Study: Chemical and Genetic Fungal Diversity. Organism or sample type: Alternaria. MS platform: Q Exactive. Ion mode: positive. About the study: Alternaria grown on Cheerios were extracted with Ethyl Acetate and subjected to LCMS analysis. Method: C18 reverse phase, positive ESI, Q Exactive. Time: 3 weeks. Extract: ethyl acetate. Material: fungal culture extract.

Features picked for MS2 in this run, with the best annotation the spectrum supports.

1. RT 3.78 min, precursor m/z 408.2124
120.0807=1.000 <C8H10N+>
249.1232=0.156 <C13H17N2O3+>
267.1341=0.137 <C13H19N2O4+>
114.0913=0.093 <C6H12NO+>
72.0808=0.058 <C4H10N+>
121.0841=0.053
179.0700=0.037
130.0498=0.036
389.2305=0.036
390.1931=0.034
Identity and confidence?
Ion C20H30N3O6+, likely [M+H]+ of C20H29N3O6; structure open.
Structure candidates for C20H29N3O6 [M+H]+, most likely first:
- 0.15 CC(=O)NC(C(=O)NC(Cc1ccccc1)C(=O)NC(C(=O)O)C(C)O)C(C)C (in silico)
- 0.85 something else

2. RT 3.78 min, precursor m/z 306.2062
306.2061=1.000 <C18H28NO3+ (precursor)>
120.0807=0.961 <C8H10N+>
166.0862=0.908 <C9H12NO2+>
114.0913=0.869 <C6H12NO+>
288.1955=0.501 <C18H26NO2+>
72.0808=0.417 <C4H10N+>
142.0863=0.227 <C7H12NO2+>
176.0684=0.193
123.0804=0.097 <C8H11O+>
113.0597=0.084 <C6H9O2+>
What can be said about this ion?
Ion C18H28NO3+, likely [M+H]+ of C18H27NO3; structure open.

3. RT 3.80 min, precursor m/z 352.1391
123.0804=1.000 <C8H11O+>
194.0448=0.240 <C9H8NO4+>
148.0392=0.180 <C8H6NO2+>
141.0910=0.131 <C8H13O2+>
203.1067=0.059 <C13H15O2+>
288.1232=0.055 <C16H18NO4+>
124.0838=0.050
176.0342=0.047 <C9H6NO3+>
166.0862=0.040 <C9H12NO2+>
99.0804=0.039
Identity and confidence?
Ion C17H22NO7+, likely [M+H]+ of C17H21NO7; structure open.

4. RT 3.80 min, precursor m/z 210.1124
164.1069=1.000 <C10H14NO+>
150.0913=0.197 <C9H12NO+>
182.1175=0.147 <C10H16NO2+>
167.1065=0.080 <C10H15O2+>
165.1104=0.057
120.0807=0.034
136.1121=0.030
107.0855=0.026
210.1120=0.026 <C11H16NO3+ (precursor)>
93.0699=0.025
What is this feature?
The ion is C11H16NO3+. Possibly formed in the source.

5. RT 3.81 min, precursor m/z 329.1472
329.1469=1.000 <C16H22N2NaO4+ (precursor)>
182.0788=0.325 <C7H13NNaO3+>
188.0683=0.277 <C9H11NNaO2+>
235.1326=0.095 <C14H19O3+>
86.0964=0.048 <C5H12N+>
109.1012=0.047 <C8H13+>
283.0982=0.035
296.0585=0.033
169.0973=0.032 <C8H13N2O2+>
81.0699=0.028 <C6H9+>
Best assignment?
Ion C16H22N2NaO4+, likely [M+Na]+ of C16H22N2O4; structure open.

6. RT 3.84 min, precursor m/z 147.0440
147.0440=1.000 <C9H7O2+ (precursor)>
119.0491=0.614 <C8H7O+>
91.0542=0.203 <C7H7+>
119.0854=0.073
118.0651=0.063
105.0699=0.036
120.0523=0.035
123.9643=0.029
129.0699=0.019
103.0542=0.017
Which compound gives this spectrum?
The ion is C9H7O2+.

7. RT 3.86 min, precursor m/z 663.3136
343.1511=1.000 <C18H24NaO5+>
203.1042=0.169 <C11H16NaO2+>
344.1544=0.108
163.0364=0.069 <C7H8NaO3+>
What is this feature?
The ion is C36H48NaO10+.

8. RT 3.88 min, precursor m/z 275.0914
257.0806=1.000 <C15H13O4+>
275.0910=0.516 <C15H15O5+ (precursor)>
229.0857=0.204 <C14H13O3+>
239.0700=0.135 <C15H11O3+>
201.0909=0.129 <C13H13O2+>
211.0753=0.091 <C14H11O2+>
258.0840=0.086
151.0388=0.081 <C8H7O3+>
198.0674=0.060
213.0908=0.058 <C14H13O2+>
Best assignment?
The ion is C15H15O5+. Likely class: Benzopyrans.

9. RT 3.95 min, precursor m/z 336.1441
194.0448=1.000 <C9H8NO4+>
107.0855=0.693 <C8H11+>
336.1447=0.590 <C17H22NO6+ (precursor)>
164.0705=0.383 <C9H10NO2+>
148.0392=0.318 <C8H6NO2+>
79.0543=0.276 <C6H7+>
290.1386=0.261 <C16H20NO4+>
150.0549=0.241 <C8H8NO2+>
146.0600=0.229 <C9H8NO+>
176.0342=0.163 <C9H6NO3+>
What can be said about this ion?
Ion C17H22NO6+, likely [M+H]+ of C17H21NO6; structure open. Likely class: Carboxylic acids and derivatives.

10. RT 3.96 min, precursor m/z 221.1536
221.1532=1.000 <C14H21O2+ (precursor)>
161.1324=0.857 <C12H17+>
203.1430=0.560 <C14H19O+>
119.0855=0.539 <C9H11+>
111.0440=0.477 <C6H7O2+>
185.1324=0.442 <C14H17+>
107.0855=0.402 <C8H11+>
93.0699=0.362 <C7H9+>
175.1480=0.302 <C13H19+>
69.0336=0.294 <C4H5O+>
What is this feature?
The ion is C14H21O2+.

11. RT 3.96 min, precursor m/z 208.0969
108.0443=1.000 <C6H6NO+>
84.9597=0.956
180.1018=0.692 <C10H14NO2+>
208.0960=0.677 <C11H14NO3+ (precursor)>
101.0597=0.604 <C5H9O2+>
120.0808=0.560 <C8H10N+>
143.9968=0.547
162.0910=0.466 <C10H12NO+>
167.1066=0.396
161.1324=0.296
Which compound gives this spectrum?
The ion is C11H14NO3+.
Structure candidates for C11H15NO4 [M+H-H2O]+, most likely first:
- 0.13 5-[2-formyl-5-(hydroxymethyl)pyrrol-1-yl]pentanoic acid, O=Cc1ccc(CO)n1CCCCC(=O)O (in silico)
- 0.87 something else

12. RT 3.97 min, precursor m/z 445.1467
445.1458=1.000 <C21H26NaO9+ (precursor)>
249.0732=0.838 <C11H14NaO5+>
219.0627=0.459 <C10H12NaO4+>
123.0804=0.441 <C8H11O+>
72.0808=0.089
161.0210=0.073 <C7H6NaO3+>
179.0703=0.071 <C10H11O3+>
217.0472=0.062 <C10H10NaO4+>
250.0768=0.062
86.0963=0.042
What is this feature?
Ion C21H26NaO9+, likely [M+Na]+ of C21H26O9; structure open.

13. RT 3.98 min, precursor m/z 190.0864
190.0862=1.000 <C11H12NO2+ (precursor)>
134.0964=0.122 <C9H12N+>
162.0912=0.121 <C10H12NO+>
144.0806=0.066 <C10H10N+>
80.0495=0.038 <C5H6N+>
167.9770=0.037
132.0808=0.036 <C9H10N+>
118.0651=0.033 <C8H8N+>
172.0755=0.028 <C11H10NO+>
149.0232=0.026
Identity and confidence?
The ion is C11H12NO2+.

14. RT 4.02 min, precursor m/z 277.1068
181.0494=1.000 <C9H9O4+>
231.1012=0.158 <C14H15O3+>
163.0388=0.141 <C9H7O3+>
259.0961=0.120 <C15H15O4+>
277.1065=0.083 <C15H17O5+ (precursor)>
182.0529=0.047
259.0602=0.036
231.0656=0.034
205.1222=0.034
81.0699=0.031
What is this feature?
The ion is C15H17O5+.

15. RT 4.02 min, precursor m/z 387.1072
193.0495=1.000 <C10H9O4+>
351.0860=0.759 <C20H15O6+>
326.0780=0.448 <C18H14O6+•>
150.0675=0.300 <C9H10O2+•>
103.0542=0.271 <C8H7+>
247.1667=0.259
149.0597=0.232 <C9H9O2+>
123.0440=0.231 <C7H7O2+>
201.0546=0.229 <C12H9O3+>
147.0440=0.211 <C9H7O2+>
Which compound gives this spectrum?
Ion C20H19O8+, likely [M+H]+ of C20H18O8; structure open.
Structure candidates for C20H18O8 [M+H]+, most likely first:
- 0.09 DCA-CC, COc1cc(C2Oc3c(OC)cc(C=CC(=O)O)cc3C2C(=O)O)ccc1O
- 0.04 COc1cc(C=CC(=O)O)ccc1Oc1cc(C=CC(=O)O)cc(OC)c1O
- 0.87 something else

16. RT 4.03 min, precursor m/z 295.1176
181.0494=1.000 <C9H9O4+>
295.1176=0.306 <C15H19O6+ (precursor)>
277.1070=0.298 <C15H17O5+>
259.0965=0.186 <C15H15O4+>
231.1014=0.181 <C14H15O3+>
249.1113=0.114 <C14H17O4+>
163.0389=0.079 <C9H7O3+>
205.1222=0.076 <C13H17O2+>
182.0532=0.053
278.2476=0.043
What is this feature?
Ion C15H19O6+, likely [M+H]+ of C15H18O6; structure open.

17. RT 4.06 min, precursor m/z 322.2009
322.1993=1.000 <C18H28NO4+ (precursor)>
206.1175=0.605 <C12H16NO2+>
304.1909=0.566 <C18H26NO3+>
86.0600=0.284 <C4H8NO+>
163.1115=0.283 <C11H15O+>
179.1066=0.266 <C11H15O2+>
286.1788=0.226
303.1589=0.204
190.0860=0.200 <C11H12NO2+>
178.1222=0.195 <C11H16NO+>
What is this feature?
The ion is C18H28NO4+.

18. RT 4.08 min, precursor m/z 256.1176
178.0861=1.000 <C10H12NO2+>
150.0913=0.742 <C9H12NO+>
238.1072=0.462 <C12H16NO4+>
138.0549=0.356 <C7H8NO2+>
210.1123=0.354 <C11H16NO3+>
238.1798=0.235
62.0602=0.157 <C2H8NO+>
106.0650=0.067 <C7H8N+>
101.0597=0.056 <C5H9O2+>
179.0897=0.052
Annotation?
Ion C12H18NO5+, likely [M+H]+ of C12H17NO5; structure open.

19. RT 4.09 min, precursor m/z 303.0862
303.0856=1.000 <C16H15O6+ (precursor)>
285.0755=0.422 <C16H13O5+>
229.0858=0.160 <C14H13O3+>
113.0596=0.104 <C6H9O2+>
257.0806=0.090 <C15H13O4+>
286.0789=0.048
213.0908=0.023 <C14H13O2+>
259.0961=0.022 <C15H15O4+>
267.0652=0.018 <C16H11O4+>
273.0757=0.018 <C15H13O5+>
Best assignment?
Ion C16H15O6+, likely [M+H]+ of C16H14O6; structure open.

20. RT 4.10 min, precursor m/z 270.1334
238.1072=1.000 <C12H16NO4+>
75.0441=0.765 <C3H7O2+>
138.0549=0.583 <C7H8NO2+>
115.0753=0.367 <C6H11O2+>
224.1277=0.324 <C12H18NO3+>
252.1234=0.225 <C13H18NO4+>
55.0545=0.140 <C4H7+>
178.0860=0.130 <C10H12NO2+>
100.0756=0.122 <C5H10NO+>
81.0699=0.111 <C6H9+>
Identity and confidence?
Ion C13H20NO5+, likely [M+H]+ of C13H19NO5; structure open.

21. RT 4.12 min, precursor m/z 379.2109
343.1901=1.000 <C21H27O4+>
123.0440=0.694 <C7H7O2+>
361.2009=0.611 <C21H29O5+>
325.1796=0.365 <C21H25O3+>
203.1430=0.315 <C14H19O+>
297.1844=0.255 <C20H25O2+>
95.0491=0.215 <C6H7O+>
221.1521=0.202
315.1951=0.199 <C20H27O3+>
201.0910=0.186 <C13H13O2+>
What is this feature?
The ion is C21H31O6+.

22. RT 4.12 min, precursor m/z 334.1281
194.0448=1.000 <C9H8NO4+>
123.0804=0.730 <C8H11O+>
148.0392=0.654 <C8H6NO2+>
99.0440=0.537 <C5H7O2+>
293.0581=0.266
270.0422=0.181
288.0526=0.179
176.0342=0.126 <C9H6NO3+>
71.0492=0.089 <C4H7O+>
97.0648=0.076 <C6H9O+>
Best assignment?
The ion is C17H20NO6+.

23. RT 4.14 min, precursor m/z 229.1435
119.0855=1.000 <C9H11+>
212.1644=0.757
147.0804=0.634 <C10H11O+>
109.1012=0.409 <C8H13+>
91.0542=0.377 <C7H7+>
67.0543=0.299 <C5H7+>
95.0855=0.295 <C7H11+>
81.0699=0.291 <C6H9+>
93.0699=0.244 <C7H9+>
137.0960=0.244 <C9H13O+>
Annotation?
Ion C12H21O4+, likely [M+H]+ of C12H20O4; structure open.

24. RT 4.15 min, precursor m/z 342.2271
86.0600=1.000 <C4H8NO+>
306.2060=0.504 <C18H28NO3+>
95.0855=0.290 <C7H11+>
288.1956=0.269 <C18H26NO2+>
175.1480=0.234 <C13H19+>
161.1323=0.228 <C12H17+>
179.1429=0.195 <C12H19O+>
221.1533=0.175 <C14H21O2+>
260.2007=0.174 <C17H26NO+>
239.1639=0.165 <C14H23O3+>
Identity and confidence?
Ion C18H32NO5+, likely [M+H]+ of C18H31NO5; structure open.

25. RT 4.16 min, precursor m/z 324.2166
86.0600=1.000 <C4H8NO+>
306.2061=0.843 <C18H28NO3+>
288.1954=0.381 <C18H26NO2+>
175.1480=0.309 <C13H19+>
95.0854=0.288 <C7H11+>
164.1068=0.282 <C10H14NO+>
260.2006=0.256 <C17H26NO+>
81.0698=0.223 <C6H9+>
324.2172=0.184 <C18H30NO4+ (precursor)>
211.1078=0.183
What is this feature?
The ion is C18H30NO4+.

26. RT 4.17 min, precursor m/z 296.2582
278.2475=1.000 <C18H32NO+>
296.2580=0.881 <C18H34NO2+ (precursor)>
183.0649=0.241
279.2523=0.103
139.0389=0.072
95.0855=0.037
81.0699=0.034
250.1558=0.025
203.1065=0.024
99.0803=0.024
Annotation?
The ion is C18H34NO2+.

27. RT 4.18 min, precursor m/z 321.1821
128.1069=1.000 <C7H14NO+>
166.0861=0.828 <C9H12NO2+>
120.0807=0.796 <C8H10N+>
86.0963=0.482 <C5H12N+>
156.1018=0.215 <C8H14NO2+>
303.1588=0.082
163.1116=0.078 <C11H15O+>
285.1479=0.067
181.1221=0.067 <C11H17O2+>
267.1380=0.049
What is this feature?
The ion is C17H25N2O4+.

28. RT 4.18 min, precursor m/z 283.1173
221.1171=1.000 <C13H17O3+>
237.1119=0.682 <C13H17O4+>
189.0909=0.603 <C12H13O2+>
173.0597=0.467 <C11H9O2+>
205.0859=0.463 <C12H13O3+>
188.0831=0.382 <C12H12O2+•>
161.0960=0.283 <C11H13O+>
265.1068=0.261 <C14H17O5+>
206.0934=0.218 <C12H14O3+•>
255.1704=0.183
Identity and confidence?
Ion C14H19O6+, likely [M+H]+ of C14H18O6; structure open.

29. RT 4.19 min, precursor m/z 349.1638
349.1630=1.000 <C19H25O6+ (precursor)>
331.1536=0.909 <C19H23O5+>
313.1432=0.842 <C19H21O4+>
151.0388=0.531 <C8H7O3+>
217.0850=0.348 <C13H13O3+>
218.0807=0.288
295.1328=0.235 <C19H19O3+>
271.1328=0.228 <C17H19O3+>
161.0960=0.224 <C11H13O+>
163.1116=0.176 <C11H15O+>
Which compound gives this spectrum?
Ion C19H25O6+, likely [M+H]+ of C19H24O6; structure open.

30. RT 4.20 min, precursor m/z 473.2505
473.2500=1.000 <C25H38NaO7+ (precursor)>
191.0678=0.207 <C9H12NaO3+>
192.0755=0.104
317.1361=0.098 <C16H22NaO5+>
71.0492=0.078 <C4H7O+>
318.1427=0.061 <C16H23NaO5+•>
111.0804=0.051 <C7H11O+>
455.2388=0.047 <C25H36NaO6+>
179.1430=0.046 <C12H19O+>
178.0964=0.036
What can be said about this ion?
Ion C25H38NaO7+, likely [M+Na]+ of C25H38O7; structure open.

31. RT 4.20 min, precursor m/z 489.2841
187.0753=1.000 <C12H11O2+>
345.2057=0.682 <C21H29O4+>
392.0664=0.406
127.0753=0.404 <C7H11O2+>
189.0911=0.346 <C12H13O2+>
161.0961=0.345 <C11H13O+>
215.1066=0.308 <C14H15O2+>
109.0647=0.279 <C7H9O+>
275.1278=0.275 <C16H19O4+>
448.1289=0.268
Best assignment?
The ion is C28H41O7+.

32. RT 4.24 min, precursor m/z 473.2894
71.0492=1.000 <C4H7O+>
111.0804=0.653 <C7H11O+>
263.1428=0.569
281.1535=0.557 <C19H21O2+>
455.2768=0.541
419.2584=0.521 <C28H35O3+>
437.2701=0.514
321.1847=0.484
265.1590=0.471 <C19H21O+>
173.0960=0.449 <C12H13O+>
Best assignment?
The ion is C28H41O6+.

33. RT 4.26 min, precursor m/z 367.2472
349.2372=1.000 <C21H33O4+>
199.1326=0.833 <C11H19O3+>
334.2124=0.596
81.0699=0.446 <C6H9+>
109.1012=0.351 <C8H13+>
367.2468=0.319 <C21H35O5+ (precursor)>
95.0855=0.310 <C7H11+>
331.2270=0.302 <C21H31O3+>
221.1164=0.300 <C13H17O3+>
107.0855=0.228 <C8H11+>
Annotation?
Ion C21H35O5+, likely [M+H]+ of C21H34O5; structure open.

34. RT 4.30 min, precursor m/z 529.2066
265.1069=1.000 <C14H17O5+>
203.1066=0.424 <C13H15O2+>
139.0390=0.387 <C7H7O3+>
403.2085=0.273
247.0964=0.260 <C14H15O4+>
266.1105=0.076
83.0491=0.059 <C5H7O+>
191.1068=0.048 <C12H15O2+>
219.1015=0.048 <C13H15O3+>
135.0439=0.033
Annotation?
The ion is C28H33O10+.

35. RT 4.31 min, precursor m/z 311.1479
251.1276=1.000 <C14H19O4+>
293.1019=0.451
203.1066=0.352 <C13H15O2+>
197.0444=0.298 <C9H9O5+>
233.1171=0.289 <C14H17O3+>
209.1170=0.215 <C12H17O3+>
247.0963=0.201 <C14H15O4+>
275.0912=0.192
141.0546=0.187 <C7H9O3+>
139.0389=0.161 <C7H7O3+>
Annotation?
Ion C16H23O6+, likely [M+H]+ of C16H22O6; structure open.

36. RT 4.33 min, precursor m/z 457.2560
457.2554=1.000 <C25H38NaO6+ (precursor)>
191.0677=0.240 <C9H12NaO3+>
192.0754=0.107
301.1406=0.073 <C16H22NaO4+>
302.1479=0.056 <C16H23NaO4+•>
178.0963=0.045
439.2425=0.034
315.1563=0.022 <C17H24NaO4+>
177.0885=0.013 <C9H14NaO2+>
347.1824=0.011 <C18H28NaO5+>
Annotation?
Ion C25H38NaO6+, likely [M+Na]+ of C25H38O6; structure open.

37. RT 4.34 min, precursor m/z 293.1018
257.0807=1.000 <C15H13O4+>
275.0914=0.518 <C15H15O5+>
197.0443=0.494 <C9H9O5+>
275.2000=0.282
179.0338=0.281 <C9H7O4+>
247.0962=0.247 <C14H15O4+>
293.1021=0.238 <C15H17O6+ (precursor)>
229.0859=0.230 <C14H13O3+>
109.1012=0.128 <C8H13+>
95.0855=0.117 <C7H11+>
Identity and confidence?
The ion is C15H17O6+. May be an in-source fragment of 35.

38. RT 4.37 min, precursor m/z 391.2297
177.0882=1.000 <C7H9N6+>
207.0988=0.802 <C8H11N6O+>
283.1511=0.312
149.0232=0.165
178.0922=0.050
253.1406=0.045
208.1019=0.045
301.1614=0.025 <C11H21N6O4+>
284.1544=0.025
71.0856=0.025
What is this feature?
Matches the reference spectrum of Hexa(methoxymethyl)melamine. Formula C15H30N6O6, ion [M+H]+, structure COCN(COC)c1nc(N(COC)COC)nc(N(COC)COC)n1.
